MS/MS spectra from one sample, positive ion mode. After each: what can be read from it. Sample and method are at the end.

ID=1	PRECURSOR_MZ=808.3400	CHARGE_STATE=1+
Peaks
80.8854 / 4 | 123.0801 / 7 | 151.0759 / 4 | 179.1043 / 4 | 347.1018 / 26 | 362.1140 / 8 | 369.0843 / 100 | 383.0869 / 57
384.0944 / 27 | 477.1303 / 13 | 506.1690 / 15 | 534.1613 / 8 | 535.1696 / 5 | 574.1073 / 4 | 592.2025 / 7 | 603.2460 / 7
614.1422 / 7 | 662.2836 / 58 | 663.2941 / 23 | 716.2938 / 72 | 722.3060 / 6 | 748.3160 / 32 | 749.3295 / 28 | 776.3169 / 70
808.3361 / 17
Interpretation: Rifaximin, C43H51N3O11, [M+Na]+, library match (level 2). SMILES CC1C(OC)C=COC2(C)Oc3c(C)c(O)c4c(O)c(c5c(nc6cc(C)ccn65)c4c3C2=O)NC(=O)C(C)=CC=CC(C)C(O)C(C)C(O)C(C)C1OC(C)=O. (Phenylpropanoids and polyketides > Macrolactams). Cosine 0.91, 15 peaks. Retention 7.7 min.
Fragment ions: 369.0843 = C20H14N2NaO4+; 662.2836 = C37H41N3NaO7+; 776.3169 = C42H47N3NaO10+ (loss of CH4O); 808.3361 = C43H51N3NaO11+ (precursor)

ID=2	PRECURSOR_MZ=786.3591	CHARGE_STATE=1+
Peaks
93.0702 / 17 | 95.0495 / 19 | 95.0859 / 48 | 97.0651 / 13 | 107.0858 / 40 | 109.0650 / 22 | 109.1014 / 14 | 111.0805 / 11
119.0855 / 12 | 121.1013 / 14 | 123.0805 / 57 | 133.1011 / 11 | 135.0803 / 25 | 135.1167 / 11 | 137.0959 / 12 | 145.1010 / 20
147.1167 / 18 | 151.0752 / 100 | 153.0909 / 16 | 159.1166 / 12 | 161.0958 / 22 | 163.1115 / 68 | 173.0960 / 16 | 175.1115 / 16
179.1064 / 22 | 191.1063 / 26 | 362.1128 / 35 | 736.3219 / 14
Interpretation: [M+H]+ of Rifaximin (C43H51N3O11); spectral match. c12c3c4c(C)c(O)c1c(O)c(c1c2nc2cc(C)ccn21)NC(=O)C(C)=CC=CC(C)C(O)C(C)C(O)C(C)C(OC(C)=O)C(C)C(OC)C=COC(C)(O4)C3=O. Class: Macrolactams. Retention 7.7 min.
Fragment ions: 93.0702 = C7H9+; 95.0495 = C6H7O+; 95.0859 = C7H11+; 97.0651 = C6H9O+; 107.0858 = C8H11+; 109.0650 = C7H9O+; 109.1014 = C8H13+; 111.0805 = C7H11O+; 119.0855 = C9H11+; 121.1013 = C9H13+; 123.0805 = C8H11O+; 133.1011 = C10H13+; 135.0803 = C9H11O+; 135.1167 = C10H15+; 137.0959 = C9H13O+; 145.1010 = C11H13+; 147.1167 = C11H15+; 151.0752 = C9H11O2+; 153.0909 = C9H13O2+; 159.1166 = C12H15+; 161.0958 = C11H13O+; 163.1115 = C11H15O+; 173.0960 = C12H13O+; 175.1115 = C12H15O+; 179.1064 = C11H15O2+; 191.1063 = C12H15O2+; 362.1128 = C20H16N3O4+

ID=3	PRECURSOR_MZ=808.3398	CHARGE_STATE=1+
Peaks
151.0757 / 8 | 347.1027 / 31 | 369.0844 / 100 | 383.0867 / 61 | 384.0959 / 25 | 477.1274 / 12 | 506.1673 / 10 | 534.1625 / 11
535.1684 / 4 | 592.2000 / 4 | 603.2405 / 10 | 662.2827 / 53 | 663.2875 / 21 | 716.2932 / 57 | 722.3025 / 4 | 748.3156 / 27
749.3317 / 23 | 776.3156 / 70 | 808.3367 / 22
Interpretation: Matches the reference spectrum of Rifaximin. Formula C43H51N3O11, ion [M+Na]+, structure COC1C=COC2(C)Oc3c(C)c(O)c4c(O)c(c5c(nc6cc(C)ccn65)c4c3C2=O)NC(=O)C(C)=CC=CC(C)C(O)C(C)C(O)C(C)C(OC(C)=O)C1C. Class: Macrolactams. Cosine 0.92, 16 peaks. Retention 7.8 min.
Fragment ions: 369.0844 = C20H14N2NaO4+; 534.1625 = C29H25N3NaO6+; 662.2827 = C37H41N3NaO7+; 722.3025 = C39H45N3NaO9+ (loss of C4H6O2); 776.3156 = C42H47N3NaO10+ (loss of CH4O); 808.3367 = C43H51N3NaO11+ (precursor)

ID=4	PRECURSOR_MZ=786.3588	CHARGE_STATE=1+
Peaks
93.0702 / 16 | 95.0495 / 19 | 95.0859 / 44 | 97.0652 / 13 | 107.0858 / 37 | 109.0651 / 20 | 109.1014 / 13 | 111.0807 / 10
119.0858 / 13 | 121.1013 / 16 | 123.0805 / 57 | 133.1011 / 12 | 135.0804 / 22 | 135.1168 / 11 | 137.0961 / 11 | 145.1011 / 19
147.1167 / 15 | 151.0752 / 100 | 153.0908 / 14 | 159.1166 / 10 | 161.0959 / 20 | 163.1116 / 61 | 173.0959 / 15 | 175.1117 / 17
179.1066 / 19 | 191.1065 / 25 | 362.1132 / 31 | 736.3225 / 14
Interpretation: Level 2: Rifaximin | C43H51N3O11 | [M+H]+ | C1(OC)C=COC2(C)Oc3c(C)c(O)c4c(O)c(c5c(nc6cc(C)ccn65)c4c3C2=O)NC(=O)C(C)=CC=CC(C)C(O)C(C)C(O)C(C)C(OC(C)=O)C1C. Compound class: Macrolactams. Retention 7.8 min.
Fragment ions: 93.0702 = C7H9+; 95.0495 = C6H7O+; 95.0859 = C7H11+; 97.0652 = C6H9O+; 107.0858 = C8H11+; 109.0651 = C7H9O+; 109.1014 = C8H13+; 111.0807 = C7H11O+; 119.0858 = C9H11+; 121.1013 = C9H13+; 123.0805 = C8H11O+; 133.1011 = C10H13+; 135.0804 = C9H11O+; 135.1168 = C10H15+; 137.0961 = C9H13O+; 145.1011 = C11H13+; 147.1167 = C11H15+; 151.0752 = C9H11O2+; 153.0908 = C9H13O2+; 159.1166 = C12H15+; 161.0959 = C11H13O+; 163.1116 = C11H15O+; 173.0959 = C12H13O+; 175.1117 = C12H15O+; 179.1066 = C11H15O2+; 191.1065 = C12H15O2+; 362.1132 = C20H16N3O4+

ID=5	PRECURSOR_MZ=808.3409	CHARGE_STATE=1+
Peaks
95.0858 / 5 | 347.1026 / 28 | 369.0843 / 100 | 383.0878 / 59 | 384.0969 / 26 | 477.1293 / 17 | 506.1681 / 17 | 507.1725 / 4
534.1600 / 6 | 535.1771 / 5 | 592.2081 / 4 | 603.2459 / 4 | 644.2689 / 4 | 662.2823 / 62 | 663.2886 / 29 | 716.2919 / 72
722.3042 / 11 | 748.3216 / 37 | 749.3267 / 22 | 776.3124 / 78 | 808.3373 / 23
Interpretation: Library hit: Rifaximin; C43H51N3O11; [M+Na]+; COC1C=COC2(C)Oc3c(C)c(O)c4c(O)c(c5c(nc6cc(C)ccn65)c4c3C2=O)NC(=O)C(C)=CC=CC(C)C(O)C(C)C(O)C(C)C(OC(C)=O)C1C. Belongs to Phenylpropanoids and polyketides / Macrolactams. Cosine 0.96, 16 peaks. Retention 7.9 min.
Fragment ions: 369.0843 = C20H14N2NaO4+; 662.2823 = C37H41N3NaO7+; 716.2919 = C40H43N3NaO8+ (loss of C3H8O3); 776.3124 = C42H47N3NaO10+ (loss of CH4O); 808.3373 = C43H51N3NaO11+ (precursor)

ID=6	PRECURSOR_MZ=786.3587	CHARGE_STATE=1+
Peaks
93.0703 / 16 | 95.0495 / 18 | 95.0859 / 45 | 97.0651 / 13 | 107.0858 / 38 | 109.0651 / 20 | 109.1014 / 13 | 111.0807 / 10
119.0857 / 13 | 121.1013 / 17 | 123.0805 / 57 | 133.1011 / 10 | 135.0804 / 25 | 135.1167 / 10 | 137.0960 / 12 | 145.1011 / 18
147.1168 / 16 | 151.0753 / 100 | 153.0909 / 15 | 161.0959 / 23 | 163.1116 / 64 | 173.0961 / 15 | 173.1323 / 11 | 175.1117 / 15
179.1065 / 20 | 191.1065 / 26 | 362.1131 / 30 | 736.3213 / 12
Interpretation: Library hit: Rifaximin; C43H51N3O11; [M+H]+; OC1C(C)C=CC=C(C)C(=O)Nc2c(O)c3c(O)c(C)c4c(c3c3nc5cc(C)ccn5c23)C(=O)C(C)(OC=CC(OC)C(C)C(OC(C)=O)C(C)C(O)C1C)O4. Compound class: Phenylpropanoids and polyketides / Macrolactams. Retention 7.9 min.
Fragment ions: 93.0703 = C7H9+; 95.0495 = C6H7O+; 95.0859 = C7H11+; 97.0651 = C6H9O+; 107.0858 = C8H11+; 109.0651 = C7H9O+; 109.1014 = C8H13+; 111.0807 = C7H11O+; 119.0857 = C9H11+; 121.1013 = C9H13+; 123.0805 = C8H11O+; 133.1011 = C10H13+; 135.0804 = C9H11O+; 135.1167 = C10H15+; 137.0960 = C9H13O+; 145.1011 = C11H13+; 147.1168 = C11H15+; 151.0753 = C9H11O2+; 153.0909 = C9H13O2+; 161.0959 = C11H13O+; 163.1116 = C11H15O+; 173.0961 = C12H13O+; 173.1323 = C13H17+; 175.1117 = C12H15O+; 179.1065 = C11H15O2+; 191.1065 = C12H15O2+; 362.1131 = C20H16N3O4+

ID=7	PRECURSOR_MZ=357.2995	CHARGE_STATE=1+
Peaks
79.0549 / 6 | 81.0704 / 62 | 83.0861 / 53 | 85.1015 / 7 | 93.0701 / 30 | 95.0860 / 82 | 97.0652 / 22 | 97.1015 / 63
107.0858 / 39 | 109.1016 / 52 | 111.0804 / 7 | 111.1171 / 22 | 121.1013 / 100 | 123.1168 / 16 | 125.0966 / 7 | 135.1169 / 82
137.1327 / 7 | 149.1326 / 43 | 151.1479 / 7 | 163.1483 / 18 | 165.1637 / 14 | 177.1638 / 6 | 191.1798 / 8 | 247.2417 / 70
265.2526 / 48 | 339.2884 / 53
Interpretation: C21H40O4, seen as [M+H]+: MG 18:1. The chain is known only by its carbons and double bonds. Class: monoacylglycerol. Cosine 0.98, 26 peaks. Retention 7.9 min.
Fragment ions: 81.0704 = C6H9+; 83.0861 = C6H11+; 85.1015 = C6H13+; 93.0701 = C7H9+; 95.0860 = C7H11+; 97.0652 = C6H9O+; 97.1015 = C7H13+; 107.0858 = C8H11+; 109.1016 = C8H13+; 111.0804 = C7H11O+; 111.1171 = C8H15+; 121.1013 = C9H13+; 123.1168 = C9H15+; 125.0966 = C8H13O+; 135.1169 = C10H15+; 137.1327 = C10H17+; 149.1326 = C11H17+; 151.1479 = C11H19+; 163.1483 = C12H19+; 165.1637 = C12H21+; 177.1638 = C13H21+; 191.1798 = C14H23+; 247.2417 = C18H31+; 265.2526 = C18H33O+ (loss of C3H8O3); 339.2884 = C21H39O3+ (loss of H2O)

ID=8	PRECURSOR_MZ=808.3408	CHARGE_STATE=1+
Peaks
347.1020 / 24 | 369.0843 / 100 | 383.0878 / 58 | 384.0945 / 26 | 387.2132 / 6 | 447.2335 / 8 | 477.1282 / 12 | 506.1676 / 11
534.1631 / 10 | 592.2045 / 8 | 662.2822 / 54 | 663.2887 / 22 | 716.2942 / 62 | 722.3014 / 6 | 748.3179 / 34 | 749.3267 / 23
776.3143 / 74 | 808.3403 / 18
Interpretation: Level 2: Rifaximin | C43H51N3O11 | [M+Na]+ | COC1C=COC2(C)Oc3c(C)c(O)c4c(O)c(c5c(nc6cc(C)ccn65)c4c3C2=O)NC(=O)C(C)=CC=CC(C)C(O)C(C)C(O)C(C)C(OC(C)=O)C1C. Belongs to Macrolactams. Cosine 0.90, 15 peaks. Retention 8.0 min.
Fragment ions: 347.1020 = C20H15N2O4+; 369.0843 = C20H14N2NaO4+; 384.0945 = C20H15N3NaO4+; 534.1631 = C29H25N3NaO6+; 662.2822 = C37H41N3NaO7+; 748.3179 = C41H47N3NaO9+ (loss of C2H4O2); 776.3143 = C42H47N3NaO10+ (loss of CH4O); 808.3403 = C43H51N3NaO11+ (precursor)

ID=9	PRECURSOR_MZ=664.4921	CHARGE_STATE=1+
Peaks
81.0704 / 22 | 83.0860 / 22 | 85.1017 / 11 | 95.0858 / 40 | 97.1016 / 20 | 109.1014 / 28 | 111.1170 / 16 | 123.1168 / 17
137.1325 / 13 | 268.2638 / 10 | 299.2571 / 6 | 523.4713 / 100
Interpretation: Lipid: PE 30:0 (C35H70NO8P, [M+H]+). Only the total of carbons and double bonds is known. Retention 8.0 min.
Fragment ions: 81.0704 = C6H9+; 83.0860 = C6H11+; 85.1017 = C6H13+; 95.0858 = C7H11+; 97.1016 = C7H13+; 109.1014 = C8H13+; 111.1170 = C8H15+; 123.1168 = C9H15+; 137.1325 = C10H17+; 268.2638 = C17H34NO+; 299.2571 = C18H35O3+; 523.4713 = C33H63O4+

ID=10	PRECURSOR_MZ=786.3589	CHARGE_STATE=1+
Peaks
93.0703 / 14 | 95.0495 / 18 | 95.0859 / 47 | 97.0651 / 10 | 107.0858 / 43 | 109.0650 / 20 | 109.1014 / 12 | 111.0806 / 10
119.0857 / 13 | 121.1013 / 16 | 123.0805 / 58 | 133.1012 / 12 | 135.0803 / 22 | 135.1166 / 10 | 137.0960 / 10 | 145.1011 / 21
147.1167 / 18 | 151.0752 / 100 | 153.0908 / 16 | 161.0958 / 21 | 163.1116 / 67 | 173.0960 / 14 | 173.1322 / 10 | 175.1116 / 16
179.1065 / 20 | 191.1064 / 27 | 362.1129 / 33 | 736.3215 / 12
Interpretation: [M+H]+, C43H51N3O11, COC1C=COC2(C)Oc3c(C)c(O)c4c(O)c(c5c(nc6cc(C)ccn65)c4c3C2=O)NC(=O)C(C)=CC=CC(C)C(O)C(C)C(O)C(C)C(OC(C)=O)C1C, Rifaximin [level 2]. Belongs to Macrolactams. Retention 8.0 min.
Fragment ions: 93.0703 = C7H9+; 95.0495 = C6H7O+; 95.0859 = C7H11+; 97.0651 = C6H9O+; 107.0858 = C8H11+; 109.0650 = C7H9O+; 109.1014 = C8H13+; 111.0806 = C7H11O+; 119.0857 = C9H11+; 121.1013 = C9H13+; 123.0805 = C8H11O+; 133.1012 = C10H13+; 135.0803 = C9H11O+; 135.1166 = C10H15+; 137.0960 = C9H13O+; 145.1011 = C11H13+; 147.1167 = C11H15+; 151.0752 = C9H11O2+; 153.0908 = C9H13O2+; 161.0958 = C11H13O+; 163.1116 = C11H15O+; 173.0960 = C12H13O+; 173.1322 = C13H17+; 175.1116 = C12H15O+; 179.1065 = C11H15O2+; 191.1064 = C12H15O2+; 362.1129 = C20H16N3O4+

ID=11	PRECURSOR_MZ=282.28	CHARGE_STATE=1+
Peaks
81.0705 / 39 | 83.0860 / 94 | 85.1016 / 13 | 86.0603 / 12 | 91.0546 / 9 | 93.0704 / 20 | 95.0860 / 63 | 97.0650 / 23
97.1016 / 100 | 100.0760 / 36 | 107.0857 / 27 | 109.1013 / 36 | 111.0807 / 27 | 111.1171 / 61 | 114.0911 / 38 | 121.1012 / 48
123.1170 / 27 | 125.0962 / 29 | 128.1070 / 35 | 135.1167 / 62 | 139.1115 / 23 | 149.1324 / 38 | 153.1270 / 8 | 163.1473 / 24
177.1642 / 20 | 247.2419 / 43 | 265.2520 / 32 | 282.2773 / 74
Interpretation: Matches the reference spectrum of FA 18:1 amide: C18H35NO, ion [M+H]+. (fatty acid amide). Retention 8.0 min.
Fragment ions: 81.0705 = C6H9+; 83.0860 = C6H11+; 85.1016 = C6H13+; 86.0603 = C4H8NO+; 93.0704 = C7H9+; 95.0860 = C7H11+; 97.1016 = C7H13+; 100.0760 = C5H10NO+; 107.0857 = C8H11+; 109.1013 = C8H13+; 111.1171 = C8H15+; 114.0911 = C6H12NO+; 121.1012 = C9H13+; 123.1170 = C9H15+; 125.0962 = C8H13O+; 128.1070 = C7H14NO+; 135.1167 = C10H15+; 139.1115 = C9H15O+; 149.1324 = C11H17+; 153.1270 = C10H17O+; 247.2419 = C18H31+ (loss of H2O + NH3); 265.2520 = C18H33O+ (loss of NH3); 282.2773 = C18H36NO+ (precursor)

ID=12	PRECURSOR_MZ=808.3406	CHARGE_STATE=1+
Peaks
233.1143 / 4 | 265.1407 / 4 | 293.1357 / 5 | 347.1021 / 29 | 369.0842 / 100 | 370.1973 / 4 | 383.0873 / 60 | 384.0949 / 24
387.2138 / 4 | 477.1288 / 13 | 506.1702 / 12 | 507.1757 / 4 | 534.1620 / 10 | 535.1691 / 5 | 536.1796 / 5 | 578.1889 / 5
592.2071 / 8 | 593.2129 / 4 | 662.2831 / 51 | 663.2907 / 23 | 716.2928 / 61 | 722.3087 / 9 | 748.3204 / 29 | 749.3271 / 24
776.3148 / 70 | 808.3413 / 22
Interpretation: C43H51N3O11, seen as [M+Na]+. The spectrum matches Rifaximin, COC1C=COC2(C)Oc3c(C)c(O)c4c(O)c(c5c(nc6cc(C)ccn65)c4c3C2=O)NC(=O)C(C)=CC=CC(C)C(O)C(C)C(O)C(C)C(OC(C)=O)C1C (MSI level 2). (Phenylpropanoids and polyketides / Macrolactams). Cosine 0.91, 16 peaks. Retention 8.1 min.
Fragment ions: 347.1021 = C20H15N2O4+; 369.0842 = C20H14N2NaO4+; 384.0949 = C20H15N3NaO4+; 534.1620 = C29H25N3NaO6+; 662.2831 = C37H41N3NaO7+; 716.2928 = C40H43N3NaO8+ (loss of C3H8O3); 722.3087 = C41H44N3O9+ (loss of C2H7NaO2); 748.3204 = C41H47N3NaO9+ (loss of C2H4O2); 776.3148 = C42H47N3NaO10+ (loss of CH4O); 808.3413 = C43H51N3NaO11+ (precursor)

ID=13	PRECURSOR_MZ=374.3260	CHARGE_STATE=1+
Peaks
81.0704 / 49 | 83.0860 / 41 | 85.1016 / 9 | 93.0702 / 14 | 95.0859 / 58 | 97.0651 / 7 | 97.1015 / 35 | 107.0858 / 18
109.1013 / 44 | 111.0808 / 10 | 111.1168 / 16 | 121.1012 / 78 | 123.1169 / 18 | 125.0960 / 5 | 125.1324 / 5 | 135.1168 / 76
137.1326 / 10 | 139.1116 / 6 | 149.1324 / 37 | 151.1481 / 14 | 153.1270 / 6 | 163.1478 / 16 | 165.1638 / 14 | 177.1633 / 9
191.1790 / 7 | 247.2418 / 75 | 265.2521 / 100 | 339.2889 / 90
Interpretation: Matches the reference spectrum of MG 18:1: C21H40O4, ion [M+NH4]+. (monoacylglycerol). Retention 8.1 min.
Fragment ions: 81.0704 = C6H9+; 83.0860 = C6H11+; 85.1016 = C6H13+; 93.0702 = C7H9+; 95.0859 = C7H11+; 97.0651 = C6H9O+; 97.1015 = C7H13+; 107.0858 = C8H11+; 109.1013 = C8H13+; 111.0808 = C7H11O+; 111.1168 = C8H15+; 121.1012 = C9H13+; 123.1169 = C9H15+; 125.0960 = C8H13O+; 125.1324 = C9H17+; 135.1168 = C10H15+; 137.1326 = C10H17+; 139.1116 = C9H15O+; 149.1324 = C11H17+; 151.1481 = C11H19+; 153.1270 = C10H17O+; 163.1478 = C12H19+; 165.1638 = C12H21+; 177.1633 = C13H21+; 191.1790 = C14H23+; 247.2418 = C18H31+; 265.2521 = C18H33O+; 339.2889 = C21H39O3+ (loss of H2O + NH3)

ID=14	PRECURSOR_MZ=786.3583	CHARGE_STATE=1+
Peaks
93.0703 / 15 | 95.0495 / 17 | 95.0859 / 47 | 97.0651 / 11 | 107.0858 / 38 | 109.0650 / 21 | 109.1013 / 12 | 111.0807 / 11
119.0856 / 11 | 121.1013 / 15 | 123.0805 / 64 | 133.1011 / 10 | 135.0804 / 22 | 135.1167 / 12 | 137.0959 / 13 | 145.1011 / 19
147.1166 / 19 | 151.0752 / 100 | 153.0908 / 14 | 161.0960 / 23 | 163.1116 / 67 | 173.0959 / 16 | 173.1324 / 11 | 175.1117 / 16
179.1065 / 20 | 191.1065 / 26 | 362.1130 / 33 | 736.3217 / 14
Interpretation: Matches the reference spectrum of Rifaximin. Formula C43H51N3O11, ion [M+H]+, structure COC1C=COC2(C)Oc3c(C)c(O)c4c(O)c(c5c(nc6cc(C)ccn65)c4c3C2=O)NC(=O)C(C)=CC=CC(C)C(O)C(C)C(O)C(C)C(OC(C)=O)C1C. Class: Phenylpropanoids and polyketides > Macrolactams. Retention 8.1 min.
Fragment ions: 93.0703 = C7H9+; 95.0495 = C6H7O+; 95.0859 = C7H11+; 97.0651 = C6H9O+; 107.0858 = C8H11+; 109.0650 = C7H9O+; 109.1013 = C8H13+; 111.0807 = C7H11O+; 119.0856 = C9H11+; 121.1013 = C9H13+; 123.0805 = C8H11O+; 133.1011 = C10H13+; 135.0804 = C9H11O+; 135.1167 = C10H15+; 137.0959 = C9H13O+; 145.1011 = C11H13+; 147.1166 = C11H15+; 151.0752 = C9H11O2+; 153.0908 = C9H13O2+; 161.0960 = C11H13O+; 163.1116 = C11H15O+; 173.0959 = C12H13O+; 173.1324 = C13H17+; 175.1117 = C12H15O+; 179.1065 = C11H15O2+; 191.1065 = C12H15O2+; 362.1130 = C20H16N3O4+

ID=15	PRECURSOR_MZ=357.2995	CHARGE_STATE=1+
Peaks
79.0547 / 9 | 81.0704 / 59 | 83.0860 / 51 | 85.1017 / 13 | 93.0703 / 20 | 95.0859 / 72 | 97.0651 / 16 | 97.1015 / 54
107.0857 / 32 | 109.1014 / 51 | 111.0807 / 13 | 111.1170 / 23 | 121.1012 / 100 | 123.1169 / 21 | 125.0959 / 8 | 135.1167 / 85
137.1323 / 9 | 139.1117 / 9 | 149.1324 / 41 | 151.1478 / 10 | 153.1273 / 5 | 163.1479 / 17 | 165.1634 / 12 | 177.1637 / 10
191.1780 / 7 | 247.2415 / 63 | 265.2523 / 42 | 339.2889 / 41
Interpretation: C21H40O4, seen as [M+H]+: MG 18:1. Belongs to monoacylglycerol. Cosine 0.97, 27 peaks. Retention 8.1 min.
Fragment ions: 81.0704 = C6H9+; 83.0860 = C6H11+; 85.1017 = C6H13+; 93.0703 = C7H9+; 95.0859 = C7H11+; 97.0651 = C6H9O+; 97.1015 = C7H13+; 107.0857 = C8H11+; 109.1014 = C8H13+; 111.0807 = C7H11O+; 111.1170 = C8H15+; 121.1012 = C9H13+; 123.1169 = C9H15+; 125.0959 = C8H13O+; 135.1167 = C10H15+; 137.1323 = C10H17+; 139.1117 = C9H15O+; 149.1324 = C11H17+; 151.1478 = C11H19+; 153.1273 = C10H17O+; 163.1479 = C12H19+; 165.1634 = C12H21+; 177.1637 = C13H21+; 247.2415 = C18H31+; 265.2523 = C18H33O+ (loss of C3H8O3); 339.2889 = C21H39O3+ (loss of H2O)

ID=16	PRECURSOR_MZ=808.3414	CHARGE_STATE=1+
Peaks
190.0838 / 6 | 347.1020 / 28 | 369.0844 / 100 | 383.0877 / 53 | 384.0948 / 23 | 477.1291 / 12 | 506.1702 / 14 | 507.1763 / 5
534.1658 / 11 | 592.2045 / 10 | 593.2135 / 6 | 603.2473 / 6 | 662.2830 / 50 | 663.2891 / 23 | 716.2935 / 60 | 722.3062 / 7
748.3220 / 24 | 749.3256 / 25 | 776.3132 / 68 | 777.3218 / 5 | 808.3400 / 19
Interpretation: Rifaximin, C43H51N3O11, [M+Na]+, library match (level 2). SMILES COC1C=COC2(C)Oc3c(C)c(O)c4c(O)c(c5c(nc6cc(C)ccn65)c4c3C2=O)NC(=O)C(C)=CC=CC(C)C(O)C(C)C(O)C(C)C(OC(C)=O)C1C. Class: Phenylpropanoids and polyketides / Macrolactams. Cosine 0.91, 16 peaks. Retention 8.2 min.
Fragment ions: 347.1020 = C20H15N2O4+; 369.0844 = C20H14N2NaO4+; 384.0948 = C20H15N3NaO4+; 662.2830 = C37H41N3NaO7+; 749.3256 = C41H48N3NaO9+•; 776.3132 = C42H47N3NaO10+ (loss of CH4O); 808.3400 = C43H51N3NaO11+ (precursor)

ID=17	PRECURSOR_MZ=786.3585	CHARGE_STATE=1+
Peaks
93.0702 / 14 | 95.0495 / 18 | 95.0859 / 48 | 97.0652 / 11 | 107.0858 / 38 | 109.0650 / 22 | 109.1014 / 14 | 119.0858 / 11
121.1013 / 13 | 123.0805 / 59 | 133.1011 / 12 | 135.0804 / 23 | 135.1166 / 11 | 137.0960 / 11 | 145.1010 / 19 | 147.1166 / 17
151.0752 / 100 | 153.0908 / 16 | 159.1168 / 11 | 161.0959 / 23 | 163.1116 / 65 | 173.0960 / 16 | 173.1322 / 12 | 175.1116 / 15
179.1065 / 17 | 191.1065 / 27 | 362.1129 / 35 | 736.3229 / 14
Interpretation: Rifaximin, C43H51N3O11, [M+H]+, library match (level 2). SMILES COC1C=COC2(C)Oc3c(C)c(O)c4c(O)c(c5c(nc6cc(C)ccn65)c4c3C2=O)NC(=O)C(C)=CC=CC(C)C(O)C(C)C(O)C(C)C(OC(C)=O)C1C. Class: Macrolactams. Retention 8.2 min.
Fragment ions: 93.0702 = C7H9+; 95.0495 = C6H7O+; 95.0859 = C7H11+; 97.0652 = C6H9O+; 107.0858 = C8H11+; 109.0650 = C7H9O+; 109.1014 = C8H13+; 119.0858 = C9H11+; 121.1013 = C9H13+; 123.0805 = C8H11O+; 133.1011 = C10H13+; 135.0804 = C9H11O+; 135.1166 = C10H15+; 137.0960 = C9H13O+; 145.1010 = C11H13+; 147.1166 = C11H15+; 151.0752 = C9H11O2+; 153.0908 = C9H13O2+; 159.1168 = C12H15+; 161.0959 = C11H13O+; 163.1116 = C11H15O+; 173.0960 = C12H13O+; 173.1322 = C13H17+; 175.1116 = C12H15O+; 179.1065 = C11H15O2+; 191.1065 = C12H15O2+; 362.1129 = C20H16N3O4+

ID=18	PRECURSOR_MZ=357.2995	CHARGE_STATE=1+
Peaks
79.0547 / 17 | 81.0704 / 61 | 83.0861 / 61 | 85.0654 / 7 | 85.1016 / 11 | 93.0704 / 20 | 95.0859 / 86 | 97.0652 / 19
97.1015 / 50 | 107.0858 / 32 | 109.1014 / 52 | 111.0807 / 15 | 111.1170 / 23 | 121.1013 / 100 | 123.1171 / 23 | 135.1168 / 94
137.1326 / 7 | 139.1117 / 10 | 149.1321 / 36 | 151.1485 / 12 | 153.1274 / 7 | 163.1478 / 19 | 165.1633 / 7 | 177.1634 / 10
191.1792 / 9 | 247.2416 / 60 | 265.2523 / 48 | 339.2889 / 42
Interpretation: MG 18:1, C21H40O4, [M+H]+ (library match). (monoacylglycerol). Retention 8.2 min.
Fragment ions: 79.0547 = C6H7+; 81.0704 = C6H9+; 83.0861 = C6H11+; 85.0654 = C5H9O+; 85.1016 = C6H13+; 93.0704 = C7H9+; 95.0859 = C7H11+; 97.0652 = C6H9O+; 97.1015 = C7H13+; 107.0858 = C8H11+; 109.1014 = C8H13+; 111.0807 = C7H11O+; 111.1170 = C8H15+; 121.1013 = C9H13+; 123.1171 = C9H15+; 135.1168 = C10H15+; 137.1326 = C10H17+; 139.1117 = C9H15O+; 149.1321 = C11H17+; 151.1485 = C11H19+; 163.1478 = C12H19+; 165.1633 = C12H21+; 191.1792 = C14H23+; 247.2416 = C18H31+; 265.2523 = C18H33O+ (loss of C3H8O3); 339.2889 = C21H39O3+ (loss of H2O)

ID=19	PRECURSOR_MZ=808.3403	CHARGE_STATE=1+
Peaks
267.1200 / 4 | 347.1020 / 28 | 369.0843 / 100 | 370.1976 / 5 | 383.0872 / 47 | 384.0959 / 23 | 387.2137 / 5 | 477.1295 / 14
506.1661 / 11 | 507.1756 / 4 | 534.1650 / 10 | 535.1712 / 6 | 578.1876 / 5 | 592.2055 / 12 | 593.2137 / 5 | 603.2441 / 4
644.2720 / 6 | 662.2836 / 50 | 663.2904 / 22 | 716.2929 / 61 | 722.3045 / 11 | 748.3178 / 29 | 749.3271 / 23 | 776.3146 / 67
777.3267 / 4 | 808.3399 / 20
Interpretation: Putatively Rifaximin (C43H51N3O11, [M+Na]+): COC1C=COC2(C)Oc3c(C)c(O)c4c(O)c(c5c(nc6cc(C)ccn65)c4c3C2=O)NC(=O)C(C)=CC=CC(C)C(O)C(C)C(O)C(C)C(OC(C)=O)C1C. (Macrolactams). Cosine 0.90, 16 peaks. Retention 8.3 min.
Fragment ions: 347.1020 = C20H15N2O4+; 369.0843 = C20H14N2NaO4+; 384.0959 = C20H15N3NaO4+; 662.2836 = C37H41N3NaO7+; 716.2929 = C40H43N3NaO8+ (loss of C3H8O3); 748.3178 = C41H47N3NaO9+ (loss of C2H4O2); 776.3146 = C42H47N3NaO10+ (loss of CH4O); 808.3399 = C43H51N3NaO11+ (precursor)

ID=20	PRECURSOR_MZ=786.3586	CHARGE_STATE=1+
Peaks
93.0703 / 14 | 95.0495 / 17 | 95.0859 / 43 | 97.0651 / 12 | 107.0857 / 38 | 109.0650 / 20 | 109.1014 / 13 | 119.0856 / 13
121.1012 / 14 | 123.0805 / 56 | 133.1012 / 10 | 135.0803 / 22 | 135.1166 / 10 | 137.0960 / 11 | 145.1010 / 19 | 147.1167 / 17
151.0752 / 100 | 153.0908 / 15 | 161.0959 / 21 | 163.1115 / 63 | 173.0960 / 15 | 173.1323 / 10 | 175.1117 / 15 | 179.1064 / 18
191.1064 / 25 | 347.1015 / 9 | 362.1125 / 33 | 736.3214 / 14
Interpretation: [M+H]+ of Rifaximin (C43H51N3O11); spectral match. c12cc(C)ccn1c1c3c(O)c4c(O)c(C)c5c(c4c1n2)C(=O)C(C)(OC=CC(OC)C(C)C(OC(C)=O)C(C)C(O)C(C)C(O)C(C)C=CC=C(C)C(=O)N3)O5. (Phenylpropanoids and polyketides > Macrolactams). Retention 8.3 min.
Fragment ions: 93.0703 = C7H9+; 95.0495 = C6H7O+; 95.0859 = C7H11+; 97.0651 = C6H9O+; 107.0857 = C8H11+; 109.0650 = C7H9O+; 109.1014 = C8H13+; 119.0856 = C9H11+; 121.1012 = C9H13+; 123.0805 = C8H11O+; 133.1012 = C10H13+; 135.0803 = C9H11O+; 135.1166 = C10H15+; 137.0960 = C9H13O+; 145.1010 = C11H13+; 147.1167 = C11H15+; 151.0752 = C9H11O2+; 153.0908 = C9H13O2+; 161.0959 = C11H13O+; 163.1115 = C11H15O+; 173.0960 = C12H13O+; 173.1323 = C13H17+; 175.1117 = C12H15O+; 179.1064 = C11H15O2+; 191.1064 = C12H15O2+; 362.1125 = C20H16N3O4+

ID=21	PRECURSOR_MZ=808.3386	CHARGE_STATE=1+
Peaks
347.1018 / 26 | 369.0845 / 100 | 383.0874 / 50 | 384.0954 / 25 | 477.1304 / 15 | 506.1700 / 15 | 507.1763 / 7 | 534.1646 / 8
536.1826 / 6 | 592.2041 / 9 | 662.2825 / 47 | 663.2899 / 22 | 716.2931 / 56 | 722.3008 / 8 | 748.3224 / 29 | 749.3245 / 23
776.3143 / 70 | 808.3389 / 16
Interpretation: [M+Na]+ of Rifaximin (C43H51N3O11); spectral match. O(C)C1C=COC2(C)Oc3c(C)c(O)c4c(O)c(c5c(nc6cc(C)ccn65)c4c3C2=O)NC(=O)C(C)=CC=CC(C)C(O)C(C)C(O)C(C)C(OC(C)=O)C1C. (Phenylpropanoids and polyketides / Macrolactams). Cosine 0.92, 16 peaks. Retention 8.4 min.
Fragment ions: 369.0845 = C20H14N2NaO4+; 384.0954 = C20H15N3NaO4+; 662.2825 = C37H41N3NaO7+; 749.3245 = C41H48N3NaO9+•; 776.3143 = C42H47N3NaO10+ (loss of CH4O); 808.3389 = C43H51N3NaO11+ (precursor)

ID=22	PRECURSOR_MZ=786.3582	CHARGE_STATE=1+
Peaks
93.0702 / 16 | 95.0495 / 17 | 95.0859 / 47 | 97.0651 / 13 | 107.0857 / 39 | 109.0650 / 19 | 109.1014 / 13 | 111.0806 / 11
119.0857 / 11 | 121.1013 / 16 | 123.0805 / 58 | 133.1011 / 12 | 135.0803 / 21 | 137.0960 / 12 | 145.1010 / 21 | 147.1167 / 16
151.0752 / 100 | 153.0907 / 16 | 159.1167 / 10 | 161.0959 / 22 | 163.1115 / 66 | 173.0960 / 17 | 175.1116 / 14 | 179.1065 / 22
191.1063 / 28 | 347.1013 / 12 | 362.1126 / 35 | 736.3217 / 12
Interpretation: Putatively Rifaximin (C43H51N3O11, [M+H]+): CC1C(O)C(C)C=CC=C(C)C(=O)Nc2c(O)c3c(O)c(C)c4c(c3c3nc5cc(C)ccn5c23)C(=O)C(C)(OC=CC(OC)C(C)C(OC(C)=O)C(C)C1O)O4. Compound class: Phenylpropanoids and polyketides / Macrolactams. Retention 8.4 min.
Fragment ions: 93.0702 = C7H9+; 95.0495 = C6H7O+; 95.0859 = C7H11+; 97.0651 = C6H9O+; 107.0857 = C8H11+; 109.0650 = C7H9O+; 109.1014 = C8H13+; 111.0806 = C7H11O+; 119.0857 = C9H11+; 121.1013 = C9H13+; 123.0805 = C8H11O+; 133.1011 = C10H13+; 135.0803 = C9H11O+; 137.0960 = C9H13O+; 145.1010 = C11H13+; 147.1167 = C11H15+; 151.0752 = C9H11O2+; 153.0907 = C9H13O2+; 159.1167 = C12H15+; 161.0959 = C11H13O+; 163.1115 = C11H15O+; 173.0960 = C12H13O+; 175.1116 = C12H15O+; 179.1065 = C11H15O2+; 191.1063 = C12H15O2+; 362.1126 = C20H16N3O4+

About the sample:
MS platform: Q Exactive
Sample metadata: method: Q Exactive; material: mixture of 137 standard compounds; run type: standard; dose: 10 uM
Study: 137 Standarts QE No Background
Repository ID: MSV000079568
